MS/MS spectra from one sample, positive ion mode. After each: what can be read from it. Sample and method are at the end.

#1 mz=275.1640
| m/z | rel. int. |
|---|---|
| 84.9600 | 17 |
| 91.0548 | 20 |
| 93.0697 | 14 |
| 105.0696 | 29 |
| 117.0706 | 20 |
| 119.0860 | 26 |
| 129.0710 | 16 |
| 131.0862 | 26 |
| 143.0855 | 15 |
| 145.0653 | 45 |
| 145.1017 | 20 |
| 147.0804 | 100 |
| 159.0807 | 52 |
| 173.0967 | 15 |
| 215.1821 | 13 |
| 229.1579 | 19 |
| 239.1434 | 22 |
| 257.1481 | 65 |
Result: Ion formula C17H23O3+; adduct and structure open. Retention 10.9 min. CE 32.
Peak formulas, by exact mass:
  239.1434 = C17H19O+ loss of 2 H2O
  173.0967 = C12H13O+ loss of C5H10O2
  159.0807 = C11H11O+ loss of C6H12O2
  147.0804 = C10H11O+ loss of C7H12O2
  145.1017 = C11H13+ loss of C6H10O3
  145.0653 = C10H9O+ loss of C7H14O2
  143.0855 = C11H11+ loss of C6H12O3
  131.0862 = C10H11+ loss of C7H12O3
  119.0860 = C9H11+ loss of C8H12O3
  117.0706 = C9H9+ loss of C8H14O3
  105.0696 = C8H9+ loss of C9H14O3
  93.0697 = C7H9+ loss of C10H14O3
  91.0548 = C7H7+ loss of C10H16O3

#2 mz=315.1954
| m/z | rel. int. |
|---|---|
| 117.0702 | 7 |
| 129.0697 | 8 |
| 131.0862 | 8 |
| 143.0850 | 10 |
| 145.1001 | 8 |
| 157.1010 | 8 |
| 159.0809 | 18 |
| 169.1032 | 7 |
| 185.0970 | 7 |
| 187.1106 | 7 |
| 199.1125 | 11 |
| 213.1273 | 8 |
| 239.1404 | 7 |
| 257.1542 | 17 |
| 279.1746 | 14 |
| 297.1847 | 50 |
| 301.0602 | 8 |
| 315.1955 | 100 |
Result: Ion formula C20H27O3+; adduct and structure open. Retention 10.9 min. CE 32.
Peak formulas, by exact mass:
  315.1955 = C20H27O3+ precursor
  297.1847 = C20H25O2+ loss of H2O
  279.1746 = C20H23O+ loss of 2 H2O
  257.1542 = C17H21O2+ loss of C3H6O
  213.1273 = C15H17O+ loss of C5H10O2
  199.1125 = C14H15O+ loss of C6H12O2
  185.0970 = C13H13O+ loss of C7H14O2
  159.0809 = C11H11O+ loss of C9H16O2
  157.1010 = C12H13+ loss of C8H14O3
  143.0850 = C11H11+ loss of C9H16O3
  131.0862 = C10H11+ loss of C10H16O3
  129.0697 = C10H9+ loss of C10H18O3
  117.0702 = C9H9+ loss of C11H18O3

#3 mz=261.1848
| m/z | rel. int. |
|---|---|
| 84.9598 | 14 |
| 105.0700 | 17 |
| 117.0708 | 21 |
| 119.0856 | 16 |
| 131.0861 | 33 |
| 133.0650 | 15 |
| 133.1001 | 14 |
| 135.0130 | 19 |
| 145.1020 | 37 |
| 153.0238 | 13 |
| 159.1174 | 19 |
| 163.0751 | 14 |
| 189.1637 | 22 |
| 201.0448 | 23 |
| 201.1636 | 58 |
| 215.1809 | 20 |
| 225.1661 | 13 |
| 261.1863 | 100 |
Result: Ion formula C17H25O2+; adduct and structure open. Retention 10.9 min. CE 32.
Peak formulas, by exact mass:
  261.1863 = C17H25O2+ precursor
  201.1636 = C15H21+ loss of C2H4O2
  189.1637 = C14H21+ loss of C3H4O2
  163.0751 = C10H11O2+ loss of C7H14
  159.1174 = C12H15+ loss of C5H10O2
  145.1020 = C11H13+ loss of C6H12O2
  133.0650 = C9H9O+ loss of C8H16O
  131.0861 = C10H11+ loss of C7H14O2
  119.0856 = C9H11+ loss of C8H14O2
  117.0708 = C9H9+ loss of C8H16O2
  105.0700 = C8H9+ loss of C9H16O2

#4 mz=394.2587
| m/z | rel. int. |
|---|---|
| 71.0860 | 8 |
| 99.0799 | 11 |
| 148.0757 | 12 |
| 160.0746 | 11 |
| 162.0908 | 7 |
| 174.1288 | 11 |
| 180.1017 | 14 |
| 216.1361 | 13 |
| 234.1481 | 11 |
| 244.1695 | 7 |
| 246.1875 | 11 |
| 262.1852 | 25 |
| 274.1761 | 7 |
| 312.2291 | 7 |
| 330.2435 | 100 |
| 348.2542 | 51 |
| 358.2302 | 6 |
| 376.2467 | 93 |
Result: Likely formula C22H35NO5 ([M+H]+, ion C22H36NO5+). Retention 10.9 min. CE 32.
Peak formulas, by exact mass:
  348.2542 = C21H34NO3+ loss of CH2O2
  330.2435 = C21H32NO2+ loss of CH2O2 + H2O
  244.1695 = C16H22NO+ loss of C6H14O4
  234.1481 = C14H20NO2+ loss of C8H16O3
  180.1017 = C10H14NO2+
  174.1288 = C12H16N+
  162.0908 = C10H12NO+
  148.0757 = C9H10NO+
  99.0799 = C6H11O+
  71.0860 = C5H11+

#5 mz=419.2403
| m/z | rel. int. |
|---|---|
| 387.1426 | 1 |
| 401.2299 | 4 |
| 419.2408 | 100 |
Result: Likely formula C22H36O6 ([M+Na]+, ion C22H36NaO6+). Retention 10.9 min. CE 32.
Structure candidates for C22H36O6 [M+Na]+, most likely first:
  CC(O)CCC(C)(C)C(O)C=CC1C(O)CC(=O)C1CC=CCCCC(=O)O (0.05)
  CCCCCC1(C=CC2C(O)CC(O)C2CC=CCCCC(=O)O)OCCO1 (0.05)
  16,16-dimethyl-6-keto Prostaglandin E1, CCCCC(C)(C)C(O)C=CC1C(O)CC(=O)C1CC(=O)CCCCC(=O)O (0.04)
  COCCCCC(C)C(O)C=CC1C(O)CC(=O)C1CC=CCCCC(=O)O (0.03)
  something else (0.83)
Peak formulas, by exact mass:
  419.2408 = C22H36NaO6+ precursor
  401.2299 = C22H34NaO5+ loss of H2O

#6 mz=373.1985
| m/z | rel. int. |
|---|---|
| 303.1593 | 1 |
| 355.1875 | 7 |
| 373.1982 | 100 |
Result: Likely formula C20H30O5 ([M+Na]+, ion C20H30NaO5+). Retention 10.9 min. CE 32.
Structure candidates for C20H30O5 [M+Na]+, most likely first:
  C=CC1(C)CC(=O)C2(O)C(C)(O1)C(O)C=C1C(C)(C)CCC(O)C12C (0.15)
  CC(C)=CCC1C(=O)C(C(=O)C(C)C)C(=O)C1(O)C(=O)CCC(C)C (0.12)
  something else (0.73)
Peak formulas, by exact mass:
  373.1982 = C20H30NaO5+ precursor
  355.1875 = C20H28NaO4+ loss of H2O
  303.1593 = C18H23O4+ loss of C2H7NaO

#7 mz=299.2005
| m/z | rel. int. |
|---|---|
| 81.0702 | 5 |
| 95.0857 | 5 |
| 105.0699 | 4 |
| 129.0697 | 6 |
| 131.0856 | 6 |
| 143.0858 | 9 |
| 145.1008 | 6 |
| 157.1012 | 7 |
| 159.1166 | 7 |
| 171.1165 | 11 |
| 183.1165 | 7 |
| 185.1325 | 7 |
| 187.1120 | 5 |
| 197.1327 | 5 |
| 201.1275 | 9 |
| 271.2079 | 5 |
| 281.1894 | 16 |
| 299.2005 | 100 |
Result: Ion formula C20H27O2+; adduct and structure open. Retention 10.9 min. CE 32.
Peak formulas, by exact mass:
  299.2005 = C20H27O2+ precursor
  281.1894 = C20H25O+ loss of H2O
  201.1275 = C14H17O+ loss of C6H10O
  197.1327 = C15H17+ loss of C5H10O2
  187.1120 = C13H15O+ loss of C7H12O
  185.1325 = C14H17+ loss of C6H10O2
  183.1165 = C14H15+ loss of C6H12O2
  171.1165 = C13H15+ loss of C7H12O2
  159.1166 = C12H15+ loss of C8H12O2
  157.1012 = C12H13+ loss of C8H14O2
  145.1008 = C11H13+ loss of C9H14O2
  143.0858 = C11H11+ loss of C9H16O2
  131.0856 = C10H11+ loss of C10H16O2
  129.0697 = C10H9+ loss of C10H18O2
  105.0699 = C8H9+ loss of C12H18O2
  95.0857 = C7H11+
  81.0702 = C6H9+

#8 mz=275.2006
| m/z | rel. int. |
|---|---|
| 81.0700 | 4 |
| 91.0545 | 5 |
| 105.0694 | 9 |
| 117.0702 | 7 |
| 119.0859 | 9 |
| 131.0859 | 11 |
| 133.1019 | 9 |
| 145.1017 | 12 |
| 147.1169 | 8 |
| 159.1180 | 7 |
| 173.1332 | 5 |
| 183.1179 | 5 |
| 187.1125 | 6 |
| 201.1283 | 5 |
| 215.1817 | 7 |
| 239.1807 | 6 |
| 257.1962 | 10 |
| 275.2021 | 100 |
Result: Ion formula C18H27O2+; adduct and structure open. Retention 10.9 min. CE 32.
Peak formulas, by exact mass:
  275.2021 = C18H27O2+ precursor
  201.1283 = C14H17O+ loss of C4H10O
  187.1125 = C13H15O+ loss of C5H12O
  173.1332 = C13H17+ loss of C5H10O2
  147.1169 = C11H15+ loss of C7H12O2
  145.1017 = C11H13+ loss of C7H14O2
  133.1019 = C10H13+ loss of C8H14O2
  131.0859 = C10H11+ loss of C8H16O2
  119.0859 = C9H11+ loss of C9H16O2
  117.0702 = C9H9+ loss of C9H18O2
  105.0694 = C8H9+ loss of C10H18O2
  91.0545 = C7H7+ loss of C11H20O2
  81.0700 = C6H9+ loss of C12H18O2

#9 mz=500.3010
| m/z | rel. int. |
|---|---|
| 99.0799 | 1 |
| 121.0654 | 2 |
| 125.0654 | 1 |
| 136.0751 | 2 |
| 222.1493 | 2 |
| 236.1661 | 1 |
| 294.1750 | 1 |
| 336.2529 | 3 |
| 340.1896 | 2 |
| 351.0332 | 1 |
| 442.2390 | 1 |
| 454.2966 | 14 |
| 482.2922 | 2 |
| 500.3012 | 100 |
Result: Likely formula C29H41NO6 ([M+H]+, ion C29H42NO6+). Retention 11.0 min. CE 32.
Peak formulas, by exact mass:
  500.3012 = C29H42NO6+ precursor
  482.2922 = C29H40NO5+ loss of H2O
  454.2966 = C28H40NO4+ loss of CH2O2
  336.2529 = C20H34NO3+ loss of C9H8O3
  222.1493 = C13H20NO2+
  136.0751 = C8H10NO+
  121.0654 = C8H9O+
  99.0799 = C6H11O+

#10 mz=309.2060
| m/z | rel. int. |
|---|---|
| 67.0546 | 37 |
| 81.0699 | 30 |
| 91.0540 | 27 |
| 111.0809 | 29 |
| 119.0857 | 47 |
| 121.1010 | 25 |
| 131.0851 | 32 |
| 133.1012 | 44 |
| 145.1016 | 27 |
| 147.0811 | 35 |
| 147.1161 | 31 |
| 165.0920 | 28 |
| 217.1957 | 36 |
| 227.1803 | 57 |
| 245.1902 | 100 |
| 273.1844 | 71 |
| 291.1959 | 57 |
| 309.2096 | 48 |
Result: Ion formula C18H29O4+; adduct and structure open. Retention 11.0 min. CE 32.
Peak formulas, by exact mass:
  309.2096 = C18H29O4+ precursor
  291.1959 = C18H27O3+ loss of H2O
  273.1844 = C18H25O2+ loss of 2 H2O
  245.1902 = C17H25O+ loss of CH2O2 + H2O
  227.1803 = C17H23+ loss of CH6O4
  217.1957 = C16H25+ loss of C2H4O4
  165.0920 = C10H13O2+ loss of C8H16O2
  147.1161 = C11H15+ loss of C7H14O4
  147.0811 = C10H11O+ loss of C8H18O3
  145.1016 = C11H13+ loss of C7H16O4
  133.1012 = C10H13+ loss of C8H16O4
  131.0851 = C10H11+ loss of C8H18O4
  121.1010 = C9H13+ loss of C9H16O4
  119.0857 = C9H11+ loss of C9H18O4
  111.0809 = C7H11O+ loss of C11H18O3
  91.0540 = C7H7+
  81.0699 = C6H9+
  67.0546 = C5H7+

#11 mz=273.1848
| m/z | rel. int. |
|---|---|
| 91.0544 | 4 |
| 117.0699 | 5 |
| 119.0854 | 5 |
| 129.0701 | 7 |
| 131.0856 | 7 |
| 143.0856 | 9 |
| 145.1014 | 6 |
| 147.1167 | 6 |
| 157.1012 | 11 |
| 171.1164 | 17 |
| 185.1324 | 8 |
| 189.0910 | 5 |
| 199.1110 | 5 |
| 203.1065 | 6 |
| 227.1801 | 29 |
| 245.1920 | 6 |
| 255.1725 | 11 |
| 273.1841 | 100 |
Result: Ion formula C18H25O2+; adduct and structure open. Retention 11.0 min. CE 32.
Peak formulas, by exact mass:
  273.1841 = C18H25O2+ precursor
  227.1801 = C17H23+ loss of CH2O2
  203.1065 = C13H15O2+ loss of C5H10
  199.1110 = C14H15O+ loss of C4H10O
  189.0910 = C12H13O2+ loss of C6H12
  185.1324 = C14H17+ loss of C4H8O2
  171.1164 = C13H15+ loss of C5H10O2
  157.1012 = C12H13+ loss of C6H12O2
  147.1167 = C11H15+ loss of C7H10O2
  145.1014 = C11H13+ loss of C7H12O2
  143.0856 = C11H11+ loss of C7H14O2
  131.0856 = C10H11+ loss of C8H14O2
  129.0701 = C10H9+ loss of C8H16O2
  119.0854 = C9H11+ loss of C9H14O2
  117.0699 = C9H9+ loss of C9H16O2
  91.0544 = C7H7+ loss of C11H18O2

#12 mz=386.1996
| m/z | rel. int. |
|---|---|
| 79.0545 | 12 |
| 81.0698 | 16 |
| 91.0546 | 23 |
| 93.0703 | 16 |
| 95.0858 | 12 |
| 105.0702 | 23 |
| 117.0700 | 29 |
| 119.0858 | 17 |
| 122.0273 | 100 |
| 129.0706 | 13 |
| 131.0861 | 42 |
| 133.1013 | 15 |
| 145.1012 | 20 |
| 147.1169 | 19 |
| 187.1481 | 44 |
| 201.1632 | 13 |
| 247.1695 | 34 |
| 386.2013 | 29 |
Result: Likely formula C19H31NO5S ([M+H]+, ion C19H32NO5S+). Retention 11.0 min. CE 32.
Structure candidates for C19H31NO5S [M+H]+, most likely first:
  CC1CCCC=CC2CCCC2C(O)C(SCC(N)C(=O)O)CC(=O)O1 (in silico) (0.13)
  something else (0.87)
Peak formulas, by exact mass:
  386.2013 = C19H32NO5S+ precursor
  247.1695 = C16H23O2+ loss of C3H9NO3S
  201.1632 = C15H21+ loss of C4H11NO5S
  187.1481 = C14H19+ loss of C5H13NO5S
  147.1169 = C11H15+
  145.1012 = C11H13+
  133.1013 = C10H13+
  131.0861 = C10H11+
  129.0706 = C10H9+
  122.0273 = C3H8NO2S+
  119.0858 = C9H11+
  117.0700 = C9H9+
  105.0702 = C8H9+
  95.0858 = C7H11+
  93.0703 = C7H9+
  91.0546 = C7H7+
  81.0698 = C6H9+
  79.0545 = C6H7+

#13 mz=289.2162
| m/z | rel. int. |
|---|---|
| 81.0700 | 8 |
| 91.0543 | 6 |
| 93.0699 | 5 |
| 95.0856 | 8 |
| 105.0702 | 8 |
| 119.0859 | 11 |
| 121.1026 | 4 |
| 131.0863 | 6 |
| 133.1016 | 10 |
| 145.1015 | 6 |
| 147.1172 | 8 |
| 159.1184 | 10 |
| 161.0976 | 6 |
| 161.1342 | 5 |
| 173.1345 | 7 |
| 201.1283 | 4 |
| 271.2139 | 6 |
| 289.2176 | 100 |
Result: Ion formula C19H29O2+; adduct and structure open. Retention 11.0 min. CE 32.
Peak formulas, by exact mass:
  289.2176 = C19H29O2+ precursor
  201.1283 = C14H17O+ loss of C5H12O
  147.1172 = C11H15+ loss of C8H14O2
  145.1015 = C11H13+ loss of C8H16O2
  133.1016 = C10H13+ loss of C9H16O2
  131.0863 = C10H11+ loss of C9H18O2
  119.0859 = C9H11+ loss of C10H18O2
  105.0702 = C8H9+ loss of C11H20O2
  95.0856 = C7H11+ loss of C12H18O2
  93.0699 = C7H9+ loss of C12H20O2
  91.0543 = C7H7+ loss of C12H22O2
  81.0700 = C6H9+

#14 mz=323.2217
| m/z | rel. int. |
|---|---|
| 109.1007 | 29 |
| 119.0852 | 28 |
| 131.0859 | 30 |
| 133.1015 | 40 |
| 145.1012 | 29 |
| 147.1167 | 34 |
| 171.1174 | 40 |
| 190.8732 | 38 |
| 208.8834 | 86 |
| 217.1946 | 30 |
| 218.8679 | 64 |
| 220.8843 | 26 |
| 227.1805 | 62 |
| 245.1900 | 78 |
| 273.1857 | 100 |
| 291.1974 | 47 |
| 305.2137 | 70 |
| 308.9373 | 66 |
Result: Ion formula C19H31O4+; adduct and structure open. Retention 11.0 min. CE 32.
Peak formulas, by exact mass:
  273.1857 = C18H25O2+ loss of CH6O2
  245.1900 = C17H25O+ loss of C2H6O3
  227.1805 = C17H23+ loss of C2H8O4
  217.1946 = C16H25+ loss of C3H6O4
  171.1174 = C13H15+ loss of C6H16O4
  147.1167 = C11H15+ loss of C8H16O4
  145.1012 = C11H13+ loss of C8H18O4
  133.1015 = C10H13+ loss of C9H18O4
  131.0859 = C10H11+ loss of C9H20O4
  119.0852 = C9H11+
  109.1007 = C8H13+

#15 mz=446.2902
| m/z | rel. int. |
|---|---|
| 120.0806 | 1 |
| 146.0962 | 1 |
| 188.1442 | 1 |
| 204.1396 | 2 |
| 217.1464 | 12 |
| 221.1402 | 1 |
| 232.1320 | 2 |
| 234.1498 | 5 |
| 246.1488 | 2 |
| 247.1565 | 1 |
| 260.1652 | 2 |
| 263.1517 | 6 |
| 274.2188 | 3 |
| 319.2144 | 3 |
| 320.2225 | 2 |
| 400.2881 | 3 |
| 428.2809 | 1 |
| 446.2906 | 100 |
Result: Ion formula C26H40NO5+; adduct and structure open. Retention 11.0 min. CE 32.
Peak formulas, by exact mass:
  446.2906 = C26H40NO5+ precursor
  428.2809 = C26H38NO4+ loss of H2O
  320.2225 = C19H30NO3+ loss of C7H10O2
  319.2144 = C19H29NO3+•
  263.1517 = C15H21NO3+•
  260.1652 = C16H22NO2+ loss of C10H18O3
  247.1565 = C15H21NO2+•
  246.1488 = C15H20NO2+
  234.1498 = C14H20NO2+
  217.1464 = C14H19NO+•
  188.1442 = C13H18N+
  146.0962 = C10H12N+
  120.0806 = C8H10N+

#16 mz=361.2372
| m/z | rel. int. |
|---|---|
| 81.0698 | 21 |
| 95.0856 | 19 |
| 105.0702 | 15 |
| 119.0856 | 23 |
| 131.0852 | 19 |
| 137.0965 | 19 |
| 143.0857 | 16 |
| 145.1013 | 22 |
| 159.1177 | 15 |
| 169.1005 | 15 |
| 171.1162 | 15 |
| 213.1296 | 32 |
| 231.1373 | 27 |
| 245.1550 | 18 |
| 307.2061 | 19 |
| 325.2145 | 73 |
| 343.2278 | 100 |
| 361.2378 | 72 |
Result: Ion formula C22H33O4+; adduct and structure open. Retention 11.0 min. CE 32.
Peak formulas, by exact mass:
  361.2378 = C22H33O4+ precursor
  343.2278 = C22H31O3+ loss of H2O
  307.2061 = C22H27O+ loss of 3 H2O
  231.1373 = C15H19O2+ loss of C7H14O2
  171.1162 = C13H15+ loss of C9H18O4
  169.1005 = C13H13+ loss of C9H20O4
  159.1177 = C12H15+
  145.1013 = C11H13+
  143.0857 = C11H11+
  137.0965 = C9H13O+
  131.0852 = C10H11+
  119.0856 = C9H11+
  105.0702 = C8H9+
  95.0856 = C7H11+
  81.0698 = C6H9+

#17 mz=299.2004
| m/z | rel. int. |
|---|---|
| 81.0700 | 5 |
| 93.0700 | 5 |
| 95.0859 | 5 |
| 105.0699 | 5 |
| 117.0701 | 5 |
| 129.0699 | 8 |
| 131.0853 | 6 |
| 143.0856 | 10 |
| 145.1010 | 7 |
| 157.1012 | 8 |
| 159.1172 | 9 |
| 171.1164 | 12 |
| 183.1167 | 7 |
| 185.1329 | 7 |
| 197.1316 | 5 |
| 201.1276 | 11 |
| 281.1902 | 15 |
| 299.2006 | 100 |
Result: Ion formula C20H27O2+; adduct and structure open. Retention 11.0 min. CE 32.
Peak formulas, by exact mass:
  299.2006 = C20H27O2+ precursor
  281.1902 = C20H25O+ loss of H2O
  201.1276 = C14H17O+ loss of C6H10O
  185.1329 = C14H17+ loss of C6H10O2
  183.1167 = C14H15+ loss of C6H12O2
  171.1164 = C13H15+ loss of C7H12O2
  159.1172 = C12H15+ loss of C8H12O2
  157.1012 = C12H13+ loss of C8H14O2
  145.1010 = C11H13+ loss of C9H14O2
  143.0856 = C11H11+ loss of C9H16O2
  131.0853 = C10H11+ loss of C10H16O2
  129.0699 = C10H9+ loss of C10H18O2
  117.0701 = C9H9+ loss of C11H18O2
  105.0699 = C8H9+ loss of C12H18O2
  95.0859 = C7H11+
  93.0700 = C7H9+
  81.0700 = C6H9+

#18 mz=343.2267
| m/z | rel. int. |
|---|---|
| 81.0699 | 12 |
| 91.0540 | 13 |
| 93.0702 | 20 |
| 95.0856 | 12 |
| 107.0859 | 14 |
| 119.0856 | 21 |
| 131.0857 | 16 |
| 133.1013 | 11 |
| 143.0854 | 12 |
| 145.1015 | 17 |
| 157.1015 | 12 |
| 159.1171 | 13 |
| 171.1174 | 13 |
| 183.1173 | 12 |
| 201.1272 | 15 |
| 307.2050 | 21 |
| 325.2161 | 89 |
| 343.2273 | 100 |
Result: Ion formula C22H31O3+; adduct and structure open. Retention 11.0 min. CE 32.
Peak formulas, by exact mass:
  343.2273 = C22H31O3+ precursor
  325.2161 = C22H29O2+ loss of H2O
  307.2050 = C22H27O+ loss of 2 H2O
  201.1272 = C14H17O+ loss of C8H14O2
  183.1173 = C14H15+ loss of C8H16O3
  171.1174 = C13H15+ loss of C9H16O3
  159.1171 = C12H15+ loss of C10H16O3
  157.1015 = C12H13+ loss of C10H18O3
  145.1015 = C11H13+ loss of C11H18O3
  143.0854 = C11H11+
  133.1013 = C10H13+
  131.0857 = C10H11+
  119.0856 = C9H11+
  107.0859 = C8H11+
  95.0856 = C7H11+
  93.0702 = C7H9+
  91.0540 = C7H7+
  81.0699 = C6H9+

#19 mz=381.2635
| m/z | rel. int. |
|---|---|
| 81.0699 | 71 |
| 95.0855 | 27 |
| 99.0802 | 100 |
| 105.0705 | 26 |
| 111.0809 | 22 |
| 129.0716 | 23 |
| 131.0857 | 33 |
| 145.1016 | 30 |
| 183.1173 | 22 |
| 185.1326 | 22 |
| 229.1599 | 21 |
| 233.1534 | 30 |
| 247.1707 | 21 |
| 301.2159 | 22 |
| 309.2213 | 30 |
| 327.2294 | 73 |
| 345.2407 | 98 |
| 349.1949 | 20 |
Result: Ion formula C22H37O5+; adduct and structure open. Retention 11.1 min. CE 32.
Peak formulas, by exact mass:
  309.2213 = C22H29O+ loss of H8O4
  301.2159 = C20H29O2+ loss of C2H8O3
  233.1534 = C15H21O2+ loss of C7H16O3
  185.1326 = C14H17+ loss of C8H20O5
  183.1173 = C14H15+ loss of C8H22O5
  145.1016 = C11H13+
  131.0857 = C10H11+
  111.0809 = C7H11O+
  105.0705 = C8H9+
  99.0802 = C6H11O+
  95.0855 = C7H11+
  81.0699 = C6H9+

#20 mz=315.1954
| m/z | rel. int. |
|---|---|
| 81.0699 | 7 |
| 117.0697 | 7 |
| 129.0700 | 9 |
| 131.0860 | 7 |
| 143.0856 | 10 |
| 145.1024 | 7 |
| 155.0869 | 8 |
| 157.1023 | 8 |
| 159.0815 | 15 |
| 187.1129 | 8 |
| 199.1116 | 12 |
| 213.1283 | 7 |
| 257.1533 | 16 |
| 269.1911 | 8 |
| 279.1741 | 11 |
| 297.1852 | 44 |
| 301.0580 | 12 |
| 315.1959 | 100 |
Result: Ion formula C20H27O3+; adduct and structure open. Retention 11.1 min. CE 32.
Structure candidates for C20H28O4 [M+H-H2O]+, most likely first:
  PGB3 (LMFA03010141), CCC=CCC(O)C=CC1=C(CC=CCCCC(=O)O)C(=O)CC1 (0.15)
  something else (0.85)
Peak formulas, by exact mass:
  315.1959 = C20H27O3+ precursor
  297.1852 = C20H25O2+ loss of H2O
  279.1741 = C20H23O+ loss of 2 H2O
  269.1911 = C19H25O+ loss of CH2O2
  257.1533 = C17H21O2+ loss of C3H6O
  213.1283 = C15H17O+ loss of C5H10O2
  199.1116 = C14H15O+ loss of C6H12O2
  159.0815 = C11H11O+ loss of C9H16O2
  157.1023 = C12H13+ loss of C8H14O3
  143.0856 = C11H11+ loss of C9H16O3
  131.0860 = C10H11+ loss of C10H16O3
  129.0700 = C10H9+ loss of C10H18O3
  117.0697 = C9H9+ loss of C11H18O3
  81.0699 = C6H9+

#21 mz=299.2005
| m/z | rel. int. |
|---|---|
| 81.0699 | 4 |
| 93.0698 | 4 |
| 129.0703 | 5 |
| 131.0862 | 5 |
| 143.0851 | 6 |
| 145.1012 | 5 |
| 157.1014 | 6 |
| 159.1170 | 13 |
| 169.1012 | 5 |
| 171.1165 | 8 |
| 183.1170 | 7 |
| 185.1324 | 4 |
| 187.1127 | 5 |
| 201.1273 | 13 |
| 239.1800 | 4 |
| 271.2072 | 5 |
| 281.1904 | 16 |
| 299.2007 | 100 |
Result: Ion formula C20H27O2+; adduct and structure open. Retention 11.1 min. CE 32.
Peak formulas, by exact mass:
  299.2007 = C20H27O2+ precursor
  281.1904 = C20H25O+ loss of H2O
  239.1800 = C18H23+ loss of C2H4O2
  201.1273 = C14H17O+ loss of C6H10O
  187.1127 = C13H15O+ loss of C7H12O
  185.1324 = C14H17+ loss of C6H10O2
  183.1170 = C14H15+ loss of C6H12O2
  171.1165 = C13H15+ loss of C7H12O2
  169.1012 = C13H13+ loss of C7H14O2
  159.1170 = C12H15+ loss of C8H12O2
  157.1014 = C12H13+ loss of C8H14O2
  145.1012 = C11H13+ loss of C9H14O2
  143.0851 = C11H11+ loss of C9H16O2
  131.0862 = C10H11+ loss of C10H16O2
  129.0703 = C10H9+ loss of C10H18O2
  93.0698 = C7H9+
  81.0699 = C6H9+

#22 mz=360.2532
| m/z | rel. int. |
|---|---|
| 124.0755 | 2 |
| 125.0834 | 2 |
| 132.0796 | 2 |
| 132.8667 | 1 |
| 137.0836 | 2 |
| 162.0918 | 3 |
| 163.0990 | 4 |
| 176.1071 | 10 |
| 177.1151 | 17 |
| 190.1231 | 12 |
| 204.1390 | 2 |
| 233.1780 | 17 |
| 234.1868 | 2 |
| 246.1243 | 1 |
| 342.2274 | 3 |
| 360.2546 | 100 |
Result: Ion formula C22H34NO3+; adduct and structure open. Retention 11.1 min. CE 32.
Peak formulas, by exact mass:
  360.2546 = C22H34NO3+ precursor
  233.1780 = C15H23NO+•
  204.1390 = C13H18NO+ loss of C9H16O2
  190.1231 = C12H16NO+ loss of C10H18O2
  176.1071 = C11H14NO+ loss of C11H20O2
  163.0990 = C10H13NO+•
  162.0918 = C10H12NO+ loss of C12H22O2
  137.0836 = C8H11NO+•
  124.0755 = C7H10NO+

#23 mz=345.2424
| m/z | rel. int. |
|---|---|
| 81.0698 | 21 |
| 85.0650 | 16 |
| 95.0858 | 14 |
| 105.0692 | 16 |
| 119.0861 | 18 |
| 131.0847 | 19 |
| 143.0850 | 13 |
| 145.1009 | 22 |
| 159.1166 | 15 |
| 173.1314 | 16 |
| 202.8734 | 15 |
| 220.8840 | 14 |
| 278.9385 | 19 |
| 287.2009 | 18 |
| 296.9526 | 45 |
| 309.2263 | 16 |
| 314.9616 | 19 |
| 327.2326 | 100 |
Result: Ion formula C22H33O3+; adduct and structure open. Retention 11.1 min. CE 32.
Peak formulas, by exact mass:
  327.2326 = C22H31O2+ loss of H2O
  287.2009 = C19H27O2+ loss of C3H6O
  159.1166 = C12H15+ loss of C10H18O3
  145.1009 = C11H13+
  143.0850 = C11H11+
  131.0847 = C10H11+
  119.0861 = C9H11+
  105.0692 = C8H9+
  95.0858 = C7H11+
  85.0650 = C5H9O+
  81.0698 = C6H9+

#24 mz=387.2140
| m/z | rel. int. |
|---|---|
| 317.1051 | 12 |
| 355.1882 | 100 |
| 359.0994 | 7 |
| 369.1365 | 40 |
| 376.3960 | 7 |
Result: Ion formula C21H32NaO5+; adduct and structure open. This ion alone may not settle the call. Retention 11.1 min. CE 32.
Peak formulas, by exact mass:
  355.1882 = C20H28NaO4+ loss of CH4O

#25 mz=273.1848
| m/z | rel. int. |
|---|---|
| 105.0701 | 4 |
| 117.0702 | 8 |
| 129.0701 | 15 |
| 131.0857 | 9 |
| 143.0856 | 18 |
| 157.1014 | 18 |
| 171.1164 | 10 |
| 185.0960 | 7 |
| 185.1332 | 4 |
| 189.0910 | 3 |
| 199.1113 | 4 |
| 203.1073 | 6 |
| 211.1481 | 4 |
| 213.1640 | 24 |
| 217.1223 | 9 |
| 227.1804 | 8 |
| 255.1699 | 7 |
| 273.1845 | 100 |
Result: Ion formula C18H25O2+; adduct and structure open. Retention 11.1 min. CE 32.
Peak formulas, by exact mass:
  273.1845 = C18H25O2+ precursor
  227.1804 = C17H23+ loss of CH2O2
  217.1223 = C14H17O2+ loss of C4H8
  213.1640 = C16H21+ loss of C2H4O2
  211.1481 = C16H19+ loss of C2H6O2
  203.1073 = C13H15O2+ loss of C5H10
  199.1113 = C14H15O+ loss of C4H10O
  189.0910 = C12H13O2+ loss of C6H12
  185.1332 = C14H17+ loss of C4H8O2
  185.0960 = C13H13O+ loss of C5H12O
  171.1164 = C13H15+ loss of C5H10O2
  157.1014 = C12H13+ loss of C6H12O2
  143.0856 = C11H11+ loss of C7H14O2
  131.0857 = C10H11+ loss of C8H14O2
  129.0701 = C10H9+ loss of C8H16O2
  117.0702 = C9H9+ loss of C9H16O2
  105.0701 = C8H9+ loss of C10H16O2

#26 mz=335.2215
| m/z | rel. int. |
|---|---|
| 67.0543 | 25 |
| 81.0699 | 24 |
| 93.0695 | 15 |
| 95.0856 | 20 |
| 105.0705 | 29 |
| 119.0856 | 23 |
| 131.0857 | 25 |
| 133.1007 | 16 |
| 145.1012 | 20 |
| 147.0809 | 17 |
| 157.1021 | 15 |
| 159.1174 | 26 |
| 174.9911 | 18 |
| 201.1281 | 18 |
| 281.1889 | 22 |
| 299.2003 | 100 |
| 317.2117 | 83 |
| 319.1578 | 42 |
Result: Ion formula C20H31O4+; adduct and structure open. Retention 11.2 min. CE 32.
Peak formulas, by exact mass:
  317.2117 = C20H29O3+ loss of H2O
  299.2003 = C20H27O2+ loss of 2 H2O
  201.1281 = C14H17O+ loss of C6H14O3
  159.1174 = C12H15+ loss of C8H16O4
  157.1021 = C12H13+ loss of C8H18O4
  147.0809 = C10H11O+ loss of C10H20O3
  145.1012 = C11H13+ loss of C9H18O4
  133.1007 = C10H13+
  131.0857 = C10H11+
  119.0856 = C9H11+
  105.0705 = C8H9+
  95.0856 = C7H11+
  93.0695 = C7H9+
  81.0699 = C6H9+
  67.0543 = C5H7+

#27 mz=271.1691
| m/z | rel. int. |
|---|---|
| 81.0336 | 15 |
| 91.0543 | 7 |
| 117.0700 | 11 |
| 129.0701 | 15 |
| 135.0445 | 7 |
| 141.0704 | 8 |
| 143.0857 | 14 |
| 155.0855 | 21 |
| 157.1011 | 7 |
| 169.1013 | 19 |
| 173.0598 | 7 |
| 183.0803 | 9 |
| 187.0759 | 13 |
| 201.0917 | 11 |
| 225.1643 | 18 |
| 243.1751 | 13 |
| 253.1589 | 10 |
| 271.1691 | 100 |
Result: Ion formula C18H23O2+; adduct and structure open. Retention 11.2 min. CE 32.
Peak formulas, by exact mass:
  271.1691 = C18H23O2+ precursor
  253.1589 = C18H21O+ loss of H2O
  243.1751 = C17H23O+ loss of CO
  225.1643 = C17H21+ loss of CH2O2
  201.0917 = C13H13O2+ loss of C5H10
  187.0759 = C12H11O2+ loss of C6H12
  183.0803 = C13H11O+ loss of C5H12O
  173.0598 = C11H9O2+ loss of C7H14
  169.1013 = C13H13+ loss of C5H10O2
  157.1011 = C12H13+ loss of C6H10O2
  155.0855 = C12H11+ loss of C6H12O2
  143.0857 = C11H11+ loss of C7H12O2
  141.0704 = C11H9+ loss of C7H14O2
  135.0445 = C8H7O2+ loss of C10H16
  129.0701 = C10H9+ loss of C8H14O2
  117.0700 = C9H9+ loss of C9H14O2
  91.0543 = C7H7+ loss of C11H16O2
  81.0336 = C5H5O+ loss of C13H18O

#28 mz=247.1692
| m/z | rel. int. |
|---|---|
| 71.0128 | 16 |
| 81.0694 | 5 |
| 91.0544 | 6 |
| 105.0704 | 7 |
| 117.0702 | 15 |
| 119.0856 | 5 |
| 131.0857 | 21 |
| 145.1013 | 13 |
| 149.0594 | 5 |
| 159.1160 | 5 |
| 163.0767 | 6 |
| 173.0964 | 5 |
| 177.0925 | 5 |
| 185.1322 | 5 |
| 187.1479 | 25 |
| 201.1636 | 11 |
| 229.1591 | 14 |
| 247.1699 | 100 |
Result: Ion formula C16H23O2+; adduct and structure open. Retention 11.2 min. CE 32.
Peak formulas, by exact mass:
  247.1699 = C16H23O2+ precursor
  229.1591 = C16H21O+ loss of H2O
  201.1636 = C15H21+ loss of CH2O2
  187.1479 = C14H19+ loss of C2H4O2
  185.1322 = C14H17+ loss of C2H6O2
  173.0964 = C12H13O+ loss of C4H10O
  159.1160 = C12H15+ loss of C4H8O2
  149.0594 = C9H9O2+ loss of C7H14
  145.1013 = C11H13+ loss of C5H10O2
  131.0857 = C10H11+ loss of C6H12O2
  119.0856 = C9H11+ loss of C7H12O2
  117.0702 = C9H9+ loss of C7H14O2
  105.0704 = C8H9+ loss of C8H14O2
  91.0544 = C7H7+ loss of C9H16O2
  81.0694 = C6H9+ loss of C10H14O2
  71.0128 = C3H3O2+ loss of C13H20

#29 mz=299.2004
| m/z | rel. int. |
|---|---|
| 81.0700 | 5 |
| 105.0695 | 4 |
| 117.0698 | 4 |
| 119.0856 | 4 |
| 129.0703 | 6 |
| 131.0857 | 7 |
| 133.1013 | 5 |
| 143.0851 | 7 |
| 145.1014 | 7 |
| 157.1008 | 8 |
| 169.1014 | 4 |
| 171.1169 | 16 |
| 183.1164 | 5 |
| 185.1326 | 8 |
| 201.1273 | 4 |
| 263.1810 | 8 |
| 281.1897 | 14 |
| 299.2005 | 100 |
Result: Ion formula C20H27O2+; adduct and structure open. Retention 11.2 min. CE 32.
Peak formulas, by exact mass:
  299.2005 = C20H27O2+ precursor
  281.1897 = C20H25O+ loss of H2O
  201.1273 = C14H17O+ loss of C6H10O
  185.1326 = C14H17+ loss of C6H10O2
  183.1164 = C14H15+ loss of C6H12O2
  171.1169 = C13H15+ loss of C7H12O2
  169.1014 = C13H13+ loss of C7H14O2
  157.1008 = C12H13+ loss of C8H14O2
  145.1014 = C11H13+ loss of C9H14O2
  143.0851 = C11H11+ loss of C9H16O2
  133.1013 = C10H13+ loss of C10H14O2
  131.0857 = C10H11+ loss of C10H16O2
  129.0703 = C10H9+ loss of C10H18O2
  119.0856 = C9H11+ loss of C11H16O2
  117.0698 = C9H9+ loss of C11H18O2
  105.0695 = C8H9+ loss of C12H18O2
  81.0700 = C6H9+

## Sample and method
Acquired on: Thermo Q Exactive HF-X Orbitrap
Sample: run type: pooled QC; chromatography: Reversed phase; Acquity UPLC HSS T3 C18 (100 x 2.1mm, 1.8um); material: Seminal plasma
Title: Sperm Environmental Epigenetics and Development Study (SEEDS)
